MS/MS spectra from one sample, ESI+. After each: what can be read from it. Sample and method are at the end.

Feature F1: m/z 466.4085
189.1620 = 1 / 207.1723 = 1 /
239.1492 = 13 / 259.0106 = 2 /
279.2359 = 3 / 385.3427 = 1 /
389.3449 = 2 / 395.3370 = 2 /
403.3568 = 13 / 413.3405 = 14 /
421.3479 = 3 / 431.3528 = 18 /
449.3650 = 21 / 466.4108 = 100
Unknown. Elutes at 2.1 min.

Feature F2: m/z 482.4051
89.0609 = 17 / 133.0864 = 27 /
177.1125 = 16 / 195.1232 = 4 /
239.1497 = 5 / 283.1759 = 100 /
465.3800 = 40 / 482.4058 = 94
Ion C25H56NO7+, likely [M+NH4]+ of C25H52O7; structure open. Class: Organooxygen compounds. Estimated probability 0.94. Elutes at 2.1 min.
Chance of each structure for C25H52O7 [M+NH4]+: CCCCCCCCCCCCCOCCOCCOCCOCCOCCOCCO (0.22); CCCCCCCCCCCC(C)OCCOCCOCCOCCOCCOCCO (in silico) (0.10); none of these (0.68)
Peak assignments: 482.4058 = C25H56NO7+ precursor; 465.3800 = C25H53O7+ loss of NH3; 283.1759 = C12H27O7+; 239.1497 = C10H23O6+

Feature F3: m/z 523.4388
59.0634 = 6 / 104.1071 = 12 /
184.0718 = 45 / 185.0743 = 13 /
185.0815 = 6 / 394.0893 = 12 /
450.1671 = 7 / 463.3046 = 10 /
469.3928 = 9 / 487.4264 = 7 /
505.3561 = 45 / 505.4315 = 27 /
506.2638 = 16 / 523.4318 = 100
Unassigned. Elutes at 2.1 min.

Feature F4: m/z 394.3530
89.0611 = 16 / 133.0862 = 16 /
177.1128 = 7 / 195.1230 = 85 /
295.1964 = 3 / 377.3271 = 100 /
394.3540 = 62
Ion C21H48NO5+, likely [M+NH4]+ of C21H44O5; structure open. Class: Organooxygen compounds. Estimated probability 0.95. Elutes at 2.2 min.
Chance of each structure for C21H44O5 [M+NH4]+: 2-[2-[2-(2-tridecoxyethoxy)ethoxy]ethoxy]ethanol, CCCCCCCCCCCCCOCCOCCOCCOCCO (0.26); 2-[2-[2-[2-(11-methyldodecoxy)ethoxy]ethoxy]ethoxy]ethanol, CC(C)CCCCCCCCCCOCCOCCOCCOCCO (0.03); none of these (0.71)
Peak assignments: 394.3540 = C21H48NO5+ precursor; 377.3271 = C21H45O5+ loss of NH3; 195.1230 = C8H19O5+

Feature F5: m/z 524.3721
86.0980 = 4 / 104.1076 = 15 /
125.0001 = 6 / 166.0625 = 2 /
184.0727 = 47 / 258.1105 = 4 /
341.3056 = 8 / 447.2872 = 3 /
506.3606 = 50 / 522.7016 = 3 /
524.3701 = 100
Fragments are those of a lysophosphatidylcholine. Mass fits LPC 18:0, C26H54NO7P, as [M+H]+. Elutes at 2.4 min.
Peak assignments: 524.3701 = C26H55NO7P+ precursor; 506.3606 = C26H53NO6P+ loss of H2O; 447.2872 = C23H44O6P+ loss of C3H11NO; 341.3056 = C21H41O3+; 258.1105 = C8H21NO6P+; 184.0727 = C5H15NO4P+; 166.0625 = C5H13NO3P+; 125.0001 = C2H6O4P+; 104.1076 = C5H14NO+

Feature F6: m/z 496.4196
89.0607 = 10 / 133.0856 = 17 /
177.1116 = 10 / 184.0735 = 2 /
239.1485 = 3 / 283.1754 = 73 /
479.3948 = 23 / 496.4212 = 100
Ion C26H58NO7+, likely [M+NH4]+ of C26H54O7; structure open. Class: Organooxygen compounds. Estimated probability 0.99. Elutes at 2.4 min.
Chance of each structure for C26H54O7 [M+NH4]+: 3,6,9,12,15,18-Hexaoxadotriacontan-1-ol, CCCCCCCCCCCCCCOCCOCCOCCOCCOCCOCCO (0.30); CCCCCCCCCCCCC(C)OCCOCCOCCOCCOCCOCCO (in silico) (0.07); none of these (0.63)
Peak assignments: 496.4212 = C26H58NO7+ precursor; 479.3948 = C26H55O7+ loss of NH3; 283.1754 = C12H27O7+

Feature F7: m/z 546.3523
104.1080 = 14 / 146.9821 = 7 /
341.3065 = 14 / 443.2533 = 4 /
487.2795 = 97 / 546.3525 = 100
Lipid LPC 18:0 (C26H54NO7P, [M+Na]+), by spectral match. (lysophosphatidylcholine). Elutes at 2.4 min.
Peak assignments: 546.3525 = C26H54NNaO7P+ precursor; 487.2795 = C23H45NaO7P+ loss of C3H9N; 443.2533 = C21H41NaO6P+; 341.3065 = C21H41O3+; 146.9821 = C2H5NaO4P+

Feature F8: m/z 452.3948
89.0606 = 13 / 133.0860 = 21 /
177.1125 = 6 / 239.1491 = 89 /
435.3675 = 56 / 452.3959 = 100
Ion C24H54NO6+, likely [M+NH4]+ of C24H50O6; structure open. Class: Organooxygen compounds. Estimated probability 0.98. Elutes at 2.6 min.
Chance of each structure for C24H50O6 [M+NH4]+: CCCCCCCCCCCCCCOCCOCCOCCOCCOCCO (0.43); CCCCCCCCCCCCC(C)OCCOCCOCCOCCOCCO (in silico) (0.05); none of these (0.52)
Peak assignments: 452.3959 = C24H54NO6+ precursor; 435.3675 = C24H51O6+ loss of NH3; 239.1491 = C10H23O6+

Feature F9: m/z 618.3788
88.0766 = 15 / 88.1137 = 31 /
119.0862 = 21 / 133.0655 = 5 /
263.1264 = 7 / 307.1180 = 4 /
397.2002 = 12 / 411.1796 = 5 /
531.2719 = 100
Not annotated. Elutes at 2.6 min.

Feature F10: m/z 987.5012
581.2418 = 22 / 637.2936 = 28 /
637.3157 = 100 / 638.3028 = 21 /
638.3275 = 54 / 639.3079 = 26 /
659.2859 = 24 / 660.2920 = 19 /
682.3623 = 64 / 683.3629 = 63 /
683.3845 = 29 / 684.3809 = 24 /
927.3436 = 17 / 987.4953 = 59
Not annotated. Elutes at 2.7 min.

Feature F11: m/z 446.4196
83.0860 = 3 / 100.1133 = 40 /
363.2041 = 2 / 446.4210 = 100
No annotation. Elutes at 2.8 min.

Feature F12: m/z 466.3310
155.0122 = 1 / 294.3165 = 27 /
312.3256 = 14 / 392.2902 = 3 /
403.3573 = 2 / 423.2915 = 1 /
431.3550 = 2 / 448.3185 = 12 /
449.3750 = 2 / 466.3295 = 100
Ion C23H49NO6P+, likely [M+H]+ of C23H48NO6P; structure open. Class: Glycerophospholipids. Estimated probability 0.98. Elutes at 2.8 min.
Peak assignments: 466.3295 = C23H49NO6P+ precursor; 448.3185 = C23H47NO5P+ loss of H2O; 392.2902 = C20H43NO4P+ loss of C3H6O2; 312.3256 = C20H42NO+; 294.3165 = C20H40N+

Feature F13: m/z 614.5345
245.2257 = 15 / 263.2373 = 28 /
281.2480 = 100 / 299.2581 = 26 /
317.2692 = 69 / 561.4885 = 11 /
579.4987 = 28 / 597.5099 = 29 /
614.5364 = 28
Ion C36H72NO6+, likely [M+NH4]+ of C36H68O6; structure open. Estimated probability 0.91. Elutes at 2.8 min.
Peak assignments: 614.5364 = C36H72NO6+ precursor; 597.5099 = C36H69O6+ loss of NH3; 579.4987 = C36H67O5+ loss of H2O + NH3; 561.4885 = C36H65O4+ loss of 2 H2O + NH3; 317.2692 = C18H37O4+; 299.2581 = C18H35O3+; 281.2480 = C18H33O2+; 263.2373 = C18H31O+; 245.2257 = C18H29+

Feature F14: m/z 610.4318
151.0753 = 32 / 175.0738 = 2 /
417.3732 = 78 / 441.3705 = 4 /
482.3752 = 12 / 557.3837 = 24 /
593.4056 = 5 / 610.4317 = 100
Ion C34H60NO8+, likely [M+NH4]+ of C34H56O8; structure open. Class: Prenol lipids. Estimated probability 1.00. Elutes at 3.0 min.
Chance of each structure for C34H56O8 [M+NH4]+: Cc1c(OC2OC(C(=O)O)C(O)C(O)C2O)cc2c(c1C)OC(C)(CCCC(C)CCCC(C)CCCC(C)C)CC2 (in silico) (0.19); none of these (0.81)
Peak assignments: 610.4317 = C34H60NO8+ precursor; 593.4056 = C34H57O8+ loss of NH3; 557.3837 = C34H53O6+ loss of 2 H2O + NH3; 482.3752 = C32H50O3+•; 441.3705 = C30H49O2+; 417.3732 = C28H49O2+; 151.0753 = C9H11O2+

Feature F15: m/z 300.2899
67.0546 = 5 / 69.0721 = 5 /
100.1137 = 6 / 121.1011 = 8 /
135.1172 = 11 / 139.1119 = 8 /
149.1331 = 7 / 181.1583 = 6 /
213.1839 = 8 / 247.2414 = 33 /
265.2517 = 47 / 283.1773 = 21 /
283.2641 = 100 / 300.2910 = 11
The ion is C18H38NO2+. Estimated probability 1.00. Elutes at 3.0 min.
Peak assignments: 300.2910 = C18H38NO2+ precursor; 283.2641 = C18H35O2+ loss of NH3; 265.2517 = C18H33O+ loss of H2O + NH3; 247.2414 = C18H31+ loss of 2 H2O + NH3; 213.1839 = C13H25O2+ loss of C5H13N; 149.1331 = C11H17+; 139.1119 = C9H15O+; 135.1172 = C10H15+; 121.1011 = C9H13+; 67.0546 = C5H7+

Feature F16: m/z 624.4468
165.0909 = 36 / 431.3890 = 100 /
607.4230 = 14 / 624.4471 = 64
Ion C35H62NO8+, likely [M+NH4]+ of C35H58O8; structure open. Class: Prenol lipids. Estimated probability 1.00. Elutes at 3.1 min.
Chance of each structure for C35H58O8 [M+NH4]+: Cc1c(C)c2c(c(C)c1OC1OC(C(=O)O)C(O)C(O)C1O)CCC(C)(CCCC(C)CCCC(C)CCCC(C)C)O2 (in silico) (0.23); none of these (0.77)
Peak assignments: 624.4471 = C35H62NO8+ precursor; 607.4230 = C35H59O8+ loss of NH3; 431.3890 = C29H51O2+; 165.0909 = C10H13O2+

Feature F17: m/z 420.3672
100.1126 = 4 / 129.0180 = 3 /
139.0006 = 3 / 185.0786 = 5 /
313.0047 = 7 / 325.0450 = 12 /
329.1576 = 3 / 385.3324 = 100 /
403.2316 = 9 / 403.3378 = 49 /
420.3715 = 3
Unknown. Elutes at 3.5 min.

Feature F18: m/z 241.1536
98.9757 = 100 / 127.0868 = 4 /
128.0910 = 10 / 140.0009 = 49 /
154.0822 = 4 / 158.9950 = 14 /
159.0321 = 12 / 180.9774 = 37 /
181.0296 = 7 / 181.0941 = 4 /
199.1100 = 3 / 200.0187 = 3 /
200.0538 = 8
Not annotated. Elutes at 3.6 min.

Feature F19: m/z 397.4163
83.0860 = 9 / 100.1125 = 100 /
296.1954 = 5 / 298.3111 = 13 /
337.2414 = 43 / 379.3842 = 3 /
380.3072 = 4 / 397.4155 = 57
The ion is C25H53N2O+. Estimated probability 0.94. Elutes at 3.6 min.
Chance of each structure for C25H52N2O [M+H]+: CCCCCCCCCCCCCCCCCCC(=O)NCCCCCCN (in silico) (0.14); none of these (0.86)
Peak assignments: 397.4155 = C25H53N2O+ precursor; 298.3111 = C19H40NO+ loss of C6H13N; 100.1125 = C6H14N+; 83.0860 = C6H11+

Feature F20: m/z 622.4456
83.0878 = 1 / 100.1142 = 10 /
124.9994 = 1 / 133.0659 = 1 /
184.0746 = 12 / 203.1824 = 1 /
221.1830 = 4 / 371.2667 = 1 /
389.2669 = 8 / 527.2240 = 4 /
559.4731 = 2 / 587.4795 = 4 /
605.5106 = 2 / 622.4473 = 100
Lipid: PC 24:0 (C32H64NO8P, [M+H]+). Elutes at 3.7 min.
Peak assignments: 622.4473 = C32H65NO8P+ precursor; 184.0746 = C12H10NO+; 124.9994 = C2H6O4P+

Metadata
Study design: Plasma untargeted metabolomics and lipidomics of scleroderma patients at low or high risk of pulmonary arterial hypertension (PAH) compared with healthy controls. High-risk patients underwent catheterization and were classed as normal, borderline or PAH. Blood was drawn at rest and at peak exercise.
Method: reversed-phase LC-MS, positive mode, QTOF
Run type: pooled QC
Study: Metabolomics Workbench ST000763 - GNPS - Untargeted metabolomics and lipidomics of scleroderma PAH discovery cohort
